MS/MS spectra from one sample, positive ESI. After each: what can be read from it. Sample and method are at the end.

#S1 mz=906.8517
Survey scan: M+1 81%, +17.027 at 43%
81.0708 | 48 (C6H9+); 83.0865 | 46 (C6H11+); 85.1020 | 40; 95.0864 | 74 (C7H11+); 97.1019 | 49 (C7H13+); 109.1020 | 51 (C8H13+); 111.1174 | 26; 123.1174 | 29; 265.2534 | 42; 267.2692 | 38; 579.5346 | 53; 605.5529 | 1000; 607.5685 | 498; 633.5843 | 65
Call: Level 3: TG 54:1 | C57H108O6 | [M+NH4]+. tR 19.1 min. Energy setting: 25.

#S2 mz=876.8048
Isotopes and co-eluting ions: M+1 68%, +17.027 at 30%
81.0708 | 105 (C6H9+); 83.0864 | 67 (C6H11+); 85.1022 | 44 (C6H13+); 95.0864 | 145 (C7H11+); 97.1019 | 58 (C7H13+); 109.1019 | 88 (C8H13+); 111.1178 | 29; 121.1018 | 40 (C9H13+); 123.1175 | 47 (C9H15+); 135.1176 | 36; 137.1333 | 34; 149.1334 | 30; 239.2383 | 58 (C16H31O+); 247.2432 | 23; 263.2381 | 35; 265.2530 | 79; 313.2753 | 29; 339.2925 | 24; 575.5060 | 369; 577.5210 | 1000; 579.5367 | 328; 603.5370 | 891
Call: Lipid: TG 52:2 (C55H102O6, [M+NH4]+). tR 19.1 min. Energy setting: 25.

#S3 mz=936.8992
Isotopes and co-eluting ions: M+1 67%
85.1021 | 72 (C6H13+); 102.1286 | 1000; 635.5977 | 22
Call: The ion is C59H118NO6+. Confidence 0.99. tR 19.2 min. Energy setting: 25.

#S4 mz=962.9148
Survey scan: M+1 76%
85.1023 | 62 (C6H13+); 102.1285 | 1000
Call: The ion is C61H120NO6+. Confidence 0.90. tR 19.1 min. Energy setting: 25.

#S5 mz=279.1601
81.0708 | 170 (C6H9+ loss of C10H14O4); 83.0863 | 39; 93.0710 | 53 (C7H9+ loss of C9H14O4); 95.0864 | 187 (C7H11+ loss of C9H12O4); 107.0862 | 64 (C8H11+ loss of C8H12O4); 109.1021 | 116 (C8H13+ loss of C8H10O4); 121.1020 | 91 (C9H13+ loss of C7H10O4); 123.1175 | 78 (C9H15+ loss of C7H8O4); 135.0808 | 38; 135.1178 | 77 (C10H15+ loss of C6H8O4); 137.1330 | 53 (C10H17+ loss of C6H6O4); 141.1279 | 43 (C9H17O+ loss of C7H6O3); 147.1174 | 40; 149.0240 | 1000 (C8H5O3+ loss of C8H18O); 149.0969 | 49 (C10H13O+ loss of C6H10O3); 153.1277 | 37; 161.1332 | 33; 219.0584 | 71; 219.2121 | 33; 233.2272 | 38; 243.2116 | 74; 261.2223 | 130
Call: Likely formula C16H22O4 ([M+H]+, ion C16H23O4+). Confidence 1.00. tR 19.1 min. Energy setting: 25.
Structure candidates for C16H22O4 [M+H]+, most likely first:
  Dibutyl phthalate, CCCCOC(=O)c1ccccc1C(=O)OCCCC 0.12
  Octyl hydrogen phthalate, CCCCCCCCOC(=O)c1ccccc1C(=O)O 0.03
  none of these 0.85

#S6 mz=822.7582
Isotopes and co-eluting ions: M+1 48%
81.0707 | 76 (C6H9+); 83.0864 | 49 (C6H11+); 85.1024 | 25; 95.0865 | 82 (C7H11+); 97.1022 | 44 (C7H13+); 109.1022 | 52 (C8H13+); 111.1174 | 27; 123.1181 | 36; 137.1334 | 29; 237.2234 | 25; 239.2377 | 52; 313.2735 | 25; 523.4729 | 146; 549.4898 | 1000; 551.5056 | 447; 577.5219 | 144 (C37H69O4+)
Call: Level 3: TG 48:1 | C51H96O6 | [M+NH4]+. Only the total of carbons and double bonds is known. tR 19.1 min. Energy setting: 25.

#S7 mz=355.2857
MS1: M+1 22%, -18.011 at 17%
81.0708 | 301 (C6H9+); 83.0864 | 243 (C6H11+); 95.0865 | 397 (C7H11+); 97.1022 | 307 (C7H13+); 109.1020 | 322 (C8H13+); 111.1175 | 84 (C8H15+); 121.1013 | 68 (C9H13+); 123.1178 | 173 (C9H15+); 135.1174 | 98 (C10H15+); 141.1283 | 84 (C9H17O+); 147.1175 | 71 (C11H15+); 155.1441 | 74 (C10H19O+); 161.1330 | 99 (C12H17+ loss of C9H22O4); 226.7980 | 77; 245.2280 | 182 (C18H29+ loss of C3H10O4); 253.2531 | 79; 263.2386 | 117 (C18H31O+ loss of C3H8O3); 266.8462 | 107; 281.2492 | 98 (C18H33O2+ loss of C3H6O2); 299.2597 | 126 (C18H35O3+ loss of C3H4O); 310.2825 | 87; 355.2857 | 1000 (C21H39O4+ (precursor))
Call: The ion is C21H39O4+. Confidence 0.99. tR 19.2 min. Energy setting: 25.

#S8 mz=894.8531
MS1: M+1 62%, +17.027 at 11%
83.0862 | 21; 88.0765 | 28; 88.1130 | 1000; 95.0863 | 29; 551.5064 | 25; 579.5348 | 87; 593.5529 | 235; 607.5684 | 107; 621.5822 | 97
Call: The ion is C56H112NO6+. Class: Glycerolipids. Confidence 0.99. tR 19.1 min. Energy setting: 25.

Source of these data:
Organism or sample type: Mus musculus
Acquired on: Thermo Q Exactive Plus Orbitrap
Study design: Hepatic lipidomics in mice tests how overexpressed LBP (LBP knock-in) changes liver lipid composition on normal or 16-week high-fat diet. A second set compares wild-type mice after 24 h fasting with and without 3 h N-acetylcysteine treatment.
Time: 16 weeks
Genotype: wild type
Material: liver
Treatment: normal diet
Method: positive mode, reversed phase C18
Study: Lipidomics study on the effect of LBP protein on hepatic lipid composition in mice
